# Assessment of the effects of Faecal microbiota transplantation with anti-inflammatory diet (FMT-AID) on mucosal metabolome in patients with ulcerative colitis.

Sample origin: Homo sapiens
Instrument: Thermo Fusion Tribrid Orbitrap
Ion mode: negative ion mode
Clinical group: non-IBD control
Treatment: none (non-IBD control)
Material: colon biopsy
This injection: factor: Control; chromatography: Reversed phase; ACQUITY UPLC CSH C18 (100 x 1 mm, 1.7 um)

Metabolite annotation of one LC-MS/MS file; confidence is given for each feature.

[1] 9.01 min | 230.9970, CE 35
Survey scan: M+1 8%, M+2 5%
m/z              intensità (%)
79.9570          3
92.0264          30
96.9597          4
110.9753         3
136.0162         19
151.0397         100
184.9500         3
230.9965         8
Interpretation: C8H7O6S-; most likely C8H8O6S as [M-H]-. No structure assigned. (p = 0.99).
Candidates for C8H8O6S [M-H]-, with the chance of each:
0.27 methyl-4-hydroxybenzoate O-sulfate, COC(=O)c1ccc(OS(=O)(=O)O)cc1
0.04 Vanillin-4-sulfate, COc1cc(C=O)ccc1OS(=O)(=O)O
0.04 COC(=O)c1cccc(OS(=O)(=O)O)c1 (in silico)
0.65 something else
Peak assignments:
230.9965 = C8H7O6S- (precursor)
151.0397 = C8H7O3- (SO3 lost)
136.0162 = C7H4O3-•
92.0264 = C6H4O-•

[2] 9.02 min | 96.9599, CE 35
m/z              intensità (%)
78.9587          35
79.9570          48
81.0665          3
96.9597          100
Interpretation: Composition HO4S-; not identified further. Possibly formed in the source. (p = 0.91)

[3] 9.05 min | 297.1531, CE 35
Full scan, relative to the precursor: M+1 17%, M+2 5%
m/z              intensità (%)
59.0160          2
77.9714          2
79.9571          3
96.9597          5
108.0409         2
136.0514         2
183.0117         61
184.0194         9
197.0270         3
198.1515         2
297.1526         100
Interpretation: C16H25O3S-; most likely C16H26O3S as [M-H]-. No structure assigned. (p = 0.98).
Candidates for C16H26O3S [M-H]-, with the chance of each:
0.18 4-decan-3-ylbenzenesulfonic acid, CCCCCCCC(CC)c1ccc(S(=O)(=O)O)cc1
0.07 4-decan-2-ylbenzenesulfonic acid, CCCCCCCCC(C)c1ccc(S(=O)(=O)O)cc1
0.05 4-decylbenzenesulfonic acid, CCCCCCCCCCc1ccc(S(=O)(=O)O)cc1
0.04 4-decan-5-ylbenzenesulfonic acid, CCCCCC(CCCC)c1ccc(S(=O)(=O)O)cc1
0.04 C10-LAS, CCCCCCC(CCC)c1ccc(S(=O)(=O)O)cc1
0.62 something else
Peak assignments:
297.1526 = C16H25O3S- (precursor)
197.0270 = C9H9O3S- (C7H16 lost)
184.0194 = C8H8O3S-•
183.0117 = C8H7O3S- (C8H18 lost)

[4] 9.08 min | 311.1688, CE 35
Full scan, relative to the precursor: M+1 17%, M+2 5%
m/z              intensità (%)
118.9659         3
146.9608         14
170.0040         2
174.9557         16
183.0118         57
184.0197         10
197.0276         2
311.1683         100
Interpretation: C17H27O3S-; most likely C17H28O3S as [M-H]-. No structure assigned. (p = 1.00).
Candidates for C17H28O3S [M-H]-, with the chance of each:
0.12 4-undecan-3-ylbenzenesulfonic acid, CCCCCCCCC(CC)c1ccc(S(=O)(=O)O)cc1
0.11 4-undecan-6-ylbenzenesulfonic acid, CCCCCC(CCCCC)c1ccc(S(=O)(=O)O)cc1
0.06 4-undecan-2-ylbenzenesulfonic acid, CCCCCCCCCC(C)c1ccc(S(=O)(=O)O)cc1
0.05 C11-LAS, CCCCCCC(CCCC)c1ccc(S(=O)(=O)O)cc1
0.66 something else
Peak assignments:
311.1683 = C17H27O3S- (precursor)
184.0197 = C8H8O3S-•
183.0118 = C8H7O3S- (C9H20 lost)

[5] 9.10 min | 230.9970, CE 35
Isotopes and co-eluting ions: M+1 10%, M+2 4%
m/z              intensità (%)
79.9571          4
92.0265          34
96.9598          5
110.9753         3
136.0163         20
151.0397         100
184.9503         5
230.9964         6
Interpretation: C8H7O6S-; most likely C8H8O6S as [M-H]-. No structure assigned. (p = 0.99).
Candidates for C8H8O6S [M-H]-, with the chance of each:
0.27 methyl-4-hydroxybenzoate O-sulfate, COC(=O)c1ccc(OS(=O)(=O)O)cc1
0.04 Vanillin-4-sulfate, COc1cc(C=O)ccc1OS(=O)(=O)O
0.04 COC(=O)c1cccc(OS(=O)(=O)O)c1 (in silico)
0.65 something else
Peak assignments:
230.9964 = C8H7O6S- (precursor)
151.0397 = C8H7O3- (SO3 lost)
136.0163 = C7H4O3-•
96.9598 = HO4S- (C8H6O2 lost)
92.0265 = C6H4O-•

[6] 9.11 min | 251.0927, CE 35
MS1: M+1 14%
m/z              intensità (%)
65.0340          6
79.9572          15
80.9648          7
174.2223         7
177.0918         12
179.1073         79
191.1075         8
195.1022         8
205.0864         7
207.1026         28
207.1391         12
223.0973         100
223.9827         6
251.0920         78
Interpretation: Composition C13H15O5-; not identified further. (p = 0.99).
Peak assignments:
251.0920 = C13H15O5- (precursor)
223.0973 = C12H15O4- (CO lost)
207.1026 = C12H15O3- (CO2 lost)
205.0864 = C12H13O3- (CH2O2 lost)
195.1022 = C11H15O3- (C2O2 lost)
179.1073 = C11H15O2- (C2O3 lost)
177.0918 = C11H13O2- (C2H2O3 lost)

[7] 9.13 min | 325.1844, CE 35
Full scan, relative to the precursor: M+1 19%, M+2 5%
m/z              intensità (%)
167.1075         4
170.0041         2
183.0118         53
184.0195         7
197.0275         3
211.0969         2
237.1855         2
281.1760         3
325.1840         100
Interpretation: C18H29O3S-; most likely C18H30O3S as [M-H]-. No structure assigned. (p = 0.99).
Candidates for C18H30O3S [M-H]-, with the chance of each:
0.24 4-dodecan-2-ylbenzenesulfonic acid, CCCCCCCCCCC(C)c1ccc(S(=O)(=O)O)cc1
0.23 4-dodecan-3-ylbenzenesulfonic acid, CCCCCCCCCC(CC)c1ccc(S(=O)(=O)O)cc1
0.05 Dodecylbenzenesulfonic acid, CCCCCCCCCCCCc1ccc(S(=O)(=O)O)cc1
0.48 something else
Peak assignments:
325.1840 = C18H29O3S- (precursor)
197.0275 = C9H9O3S- (C9H20 lost)
184.0195 = C8H8O3S-•
183.0118 = C8H7O3S- (C10H22 lost)
167.1075 = C10H15O2- (C8H14OS lost)

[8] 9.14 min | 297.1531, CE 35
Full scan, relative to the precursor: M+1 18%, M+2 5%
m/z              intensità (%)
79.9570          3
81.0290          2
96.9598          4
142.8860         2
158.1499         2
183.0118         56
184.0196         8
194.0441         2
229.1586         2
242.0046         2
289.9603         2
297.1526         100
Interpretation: C16H25O3S-; most likely C16H26O3S as [M-H]-. No structure assigned. Likely class: Benzene and substituted derivatives. (p = 0.97).
Candidates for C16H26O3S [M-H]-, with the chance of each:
0.18 4-decan-3-ylbenzenesulfonic acid, CCCCCCCC(CC)c1ccc(S(=O)(=O)O)cc1
0.07 4-decan-2-ylbenzenesulfonic acid, CCCCCCCCC(C)c1ccc(S(=O)(=O)O)cc1
0.05 4-decylbenzenesulfonic acid, CCCCCCCCCCc1ccc(S(=O)(=O)O)cc1
0.04 4-decan-5-ylbenzenesulfonic acid, CCCCCC(CCCC)c1ccc(S(=O)(=O)O)cc1
0.04 C10-LAS, CCCCCCC(CCC)c1ccc(S(=O)(=O)O)cc1
0.62 something else
Peak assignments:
297.1526 = C16H25O3S- (precursor)
184.0196 = C8H8O3S-•
183.0118 = C8H7O3S- (C8H18 lost)

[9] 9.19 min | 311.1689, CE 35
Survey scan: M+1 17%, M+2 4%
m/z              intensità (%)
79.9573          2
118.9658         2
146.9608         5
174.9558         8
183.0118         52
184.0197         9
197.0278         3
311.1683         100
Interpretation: C17H27O3S-; most likely C17H28O3S as [M-H]-. No structure assigned. (p = 0.99).
Candidates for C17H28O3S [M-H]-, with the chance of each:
0.12 4-undecan-3-ylbenzenesulfonic acid, CCCCCCCCC(CC)c1ccc(S(=O)(=O)O)cc1
0.11 4-undecan-6-ylbenzenesulfonic acid, CCCCCC(CCCCC)c1ccc(S(=O)(=O)O)cc1
0.06 4-undecan-2-ylbenzenesulfonic acid, CCCCCCCCCC(C)c1ccc(S(=O)(=O)O)cc1
0.05 C11-LAS, CCCCCCC(CCCC)c1ccc(S(=O)(=O)O)cc1
0.66 something else
Peak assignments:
311.1683 = C17H27O3S- (precursor)
197.0278 = C9H9O3S- (C8H18 lost)
184.0197 = C8H8O3S-•
183.0118 = C8H7O3S- (C9H20 lost)

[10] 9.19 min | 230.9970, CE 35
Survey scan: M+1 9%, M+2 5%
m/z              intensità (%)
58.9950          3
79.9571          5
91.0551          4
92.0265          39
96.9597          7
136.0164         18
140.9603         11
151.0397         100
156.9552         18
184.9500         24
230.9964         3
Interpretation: C8H7O6S-; most likely C8H8O6S as [M-H]-. No structure assigned. (p = 0.99).
Candidates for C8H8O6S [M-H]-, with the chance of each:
0.27 methyl-4-hydroxybenzoate O-sulfate, COC(=O)c1ccc(OS(=O)(=O)O)cc1
0.04 Vanillin-4-sulfate, COc1cc(C=O)ccc1OS(=O)(=O)O
0.04 COC(=O)c1cccc(OS(=O)(=O)O)c1 (in silico)
0.65 something else
Peak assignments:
230.9964 = C8H7O6S- (precursor)
151.0397 = C8H7O3- (SO3 lost)
136.0164 = C7H4O3-•
96.9597 = HO4S- (C8H6O2 lost)
92.0265 = C6H4O-•
91.0551 = C7H7- (CO6S lost)

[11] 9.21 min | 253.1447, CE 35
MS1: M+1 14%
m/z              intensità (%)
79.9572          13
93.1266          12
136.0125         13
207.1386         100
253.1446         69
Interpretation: Composition C14H21O4-; not identified further. (p = 0.96).
Peak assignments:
253.1446 = C14H21O4- (precursor)
207.1386 = C13H19O2- (CH2O2 lost)

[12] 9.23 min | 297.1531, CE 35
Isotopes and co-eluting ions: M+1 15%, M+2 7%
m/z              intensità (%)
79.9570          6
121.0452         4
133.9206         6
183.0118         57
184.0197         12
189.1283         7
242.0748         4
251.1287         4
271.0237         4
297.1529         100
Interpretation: C16H25O3S-; most likely C16H26O3S as [M-H]-. No structure assigned. (p = 0.97).
Candidates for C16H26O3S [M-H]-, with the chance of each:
0.04 4-decan-3-ylbenzenesulfonic acid, CCCCCCCC(CC)c1ccc(S(=O)(=O)O)cc1
0.04 C10-LAS, CCCCCCC(CCC)c1ccc(S(=O)(=O)O)cc1
0.03 4-decan-2-ylbenzenesulfonic acid, CCCCCCCCC(C)c1ccc(S(=O)(=O)O)cc1
0.89 something else
Peak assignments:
297.1529 = C16H25O3S- (precursor)
189.1283 = C13H17O- (C3H8O2S lost)
184.0197 = C8H8O3S-•
183.0118 = C8H7O3S- (C8H18 lost)

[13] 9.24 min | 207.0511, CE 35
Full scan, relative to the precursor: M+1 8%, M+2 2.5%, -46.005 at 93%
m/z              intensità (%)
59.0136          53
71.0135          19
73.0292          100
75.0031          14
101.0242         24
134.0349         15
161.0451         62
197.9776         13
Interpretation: Composition C7H11O7-; not identified further. (p = 1.00).
Peak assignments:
161.0451 = C6H9O5- (CH2O2 lost)
101.0242 = C4H5O3- (C3H6O4 lost)
73.0292 = C3H5O2- (C4H6O5 lost)
71.0135 = C3H3O2- (C4H8O5 lost)
59.0136 = C2H3O2- (C5H8O5 lost)

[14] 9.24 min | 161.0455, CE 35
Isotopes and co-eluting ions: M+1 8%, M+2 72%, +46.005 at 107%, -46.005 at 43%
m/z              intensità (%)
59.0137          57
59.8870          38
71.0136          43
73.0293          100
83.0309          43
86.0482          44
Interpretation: Composition C6H9O5-; not identified further. (p = 0.99).
Peak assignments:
73.0293 = C3H5O2- (C3H4O3 lost)
71.0136 = C3H3O2- (C3H6O3 lost)
59.0137 = C2H3O2- (C4H6O3 lost)

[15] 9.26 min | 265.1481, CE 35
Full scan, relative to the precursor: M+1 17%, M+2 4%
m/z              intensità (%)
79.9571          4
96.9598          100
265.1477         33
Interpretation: C12H25O4S-; most likely C12H26O4S as [M-H]-. No structure assigned. (p = 0.92).
Candidates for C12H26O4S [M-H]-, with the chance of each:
0.30 Dodecyl sulfate, CCCCCCCCCCCCOS(=O)(=O)O
0.06 dodecan-5-yl hydrogen sulfate, CCCCCCCC(CCCC)OS(=O)(=O)O
0.05 dodecan-6-yl hydrogen sulfate, CCCCCCC(CCCCC)OS(=O)(=O)O
0.05 2-methylundecyl hydrogen sulfate, CCCCCCCCCC(C)COS(=O)(=O)O
0.04 dodecan-4-yl hydrogen sulfate, CCCCCCCCC(CCC)OS(=O)(=O)O
0.50 something else
Peak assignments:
265.1477 = C12H25O4S- (precursor)
96.9598 = HO4S- (C12H24 lost)

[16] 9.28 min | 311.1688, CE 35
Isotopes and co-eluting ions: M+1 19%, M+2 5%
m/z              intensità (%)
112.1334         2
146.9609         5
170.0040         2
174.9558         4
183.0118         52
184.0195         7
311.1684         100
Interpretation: C17H27O3S-; most likely C17H28O3S as [M-H]-. No structure assigned. (p = 0.97).
Candidates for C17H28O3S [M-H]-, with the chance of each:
0.12 4-undecan-3-ylbenzenesulfonic acid, CCCCCCCCC(CC)c1ccc(S(=O)(=O)O)cc1
0.11 4-undecan-6-ylbenzenesulfonic acid, CCCCCC(CCCCC)c1ccc(S(=O)(=O)O)cc1
0.06 4-undecan-2-ylbenzenesulfonic acid, CCCCCCCCCC(C)c1ccc(S(=O)(=O)O)cc1
0.05 C11-LAS, CCCCCCC(CCCC)c1ccc(S(=O)(=O)O)cc1
0.66 something else
Peak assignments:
311.1684 = C17H27O3S- (precursor)
184.0195 = C8H8O3S-•
183.0118 = C8H7O3S- (C9H20 lost)

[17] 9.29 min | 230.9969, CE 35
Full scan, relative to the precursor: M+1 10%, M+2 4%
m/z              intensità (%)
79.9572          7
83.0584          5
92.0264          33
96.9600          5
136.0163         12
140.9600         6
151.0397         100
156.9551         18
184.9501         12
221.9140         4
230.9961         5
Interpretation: C8H7O6S-; most likely C8H8O6S as [M-H]-. No structure assigned. (p = 0.99).
Candidates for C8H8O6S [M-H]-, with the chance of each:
0.27 methyl-4-hydroxybenzoate O-sulfate, COC(=O)c1ccc(OS(=O)(=O)O)cc1
0.04 Vanillin-4-sulfate, COc1cc(C=O)ccc1OS(=O)(=O)O
0.04 COC(=O)c1cccc(OS(=O)(=O)O)c1 (in silico)
0.65 something else
Peak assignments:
230.9961 = C8H7O6S- (precursor)
151.0397 = C8H7O3- (SO3 lost)
136.0163 = C7H4O3-•
96.9600 = HO4S- (C8H6O2 lost)
92.0264 = C6H4O-•

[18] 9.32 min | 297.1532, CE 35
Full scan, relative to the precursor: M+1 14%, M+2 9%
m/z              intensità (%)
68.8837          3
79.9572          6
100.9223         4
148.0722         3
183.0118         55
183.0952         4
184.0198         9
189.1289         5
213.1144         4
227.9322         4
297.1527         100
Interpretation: C16H25O3S-; most likely C16H26O3S as [M-H]-. No structure assigned. (p = 0.96).
Candidates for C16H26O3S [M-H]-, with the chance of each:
0.04 4-decan-3-ylbenzenesulfonic acid, CCCCCCCC(CC)c1ccc(S(=O)(=O)O)cc1
0.04 C10-LAS, CCCCCCC(CCC)c1ccc(S(=O)(=O)O)cc1
0.03 4-decan-2-ylbenzenesulfonic acid, CCCCCCCCC(C)c1ccc(S(=O)(=O)O)cc1
0.89 something else
Peak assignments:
297.1527 = C16H25O3S- (precursor)
189.1289 = C13H17O- (C3H8O2S lost)
184.0198 = C8H8O3S-•
183.0118 = C8H7O3S- (C8H18 lost)

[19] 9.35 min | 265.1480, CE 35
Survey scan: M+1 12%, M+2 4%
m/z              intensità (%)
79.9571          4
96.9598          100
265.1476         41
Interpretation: C12H25O4S-; most likely C12H26O4S as [M-H]-. No structure assigned. (p = 0.96).
Candidates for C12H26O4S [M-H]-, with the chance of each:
0.30 Dodecyl sulfate, CCCCCCCCCCCCOS(=O)(=O)O
0.06 dodecan-5-yl hydrogen sulfate, CCCCCCCC(CCCC)OS(=O)(=O)O
0.05 dodecan-6-yl hydrogen sulfate, CCCCCCC(CCCCC)OS(=O)(=O)O
0.05 2-methylundecyl hydrogen sulfate, CCCCCCCCCC(C)COS(=O)(=O)O
0.04 dodecan-4-yl hydrogen sulfate, CCCCCCCCC(CCC)OS(=O)(=O)O
0.50 something else
Peak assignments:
265.1476 = C12H25O4S- (precursor)
96.9598 = HO4S- (C12H24 lost)

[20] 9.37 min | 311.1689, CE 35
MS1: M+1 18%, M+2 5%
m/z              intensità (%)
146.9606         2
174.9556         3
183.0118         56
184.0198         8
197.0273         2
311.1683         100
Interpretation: C17H27O3S-; most likely C17H28O3S as [M-H]-. No structure assigned. (p = 0.98).
Candidates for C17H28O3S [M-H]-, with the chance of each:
0.13 4-undecan-3-ylbenzenesulfonic acid, CCCCCCCCC(CC)c1ccc(S(=O)(=O)O)cc1
0.11 4-undecan-6-ylbenzenesulfonic acid, CCCCCC(CCCCC)c1ccc(S(=O)(=O)O)cc1
0.07 C11-LAS, CCCCCCC(CCCC)c1ccc(S(=O)(=O)O)cc1
0.07 4-undecan-2-ylbenzenesulfonic acid, CCCCCCCCCC(C)c1ccc(S(=O)(=O)O)cc1
0.62 something else
Peak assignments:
311.1683 = C17H27O3S- (precursor)
184.0198 = C8H8O3S-•
183.0118 = C8H7O3S- (C9H20 lost)
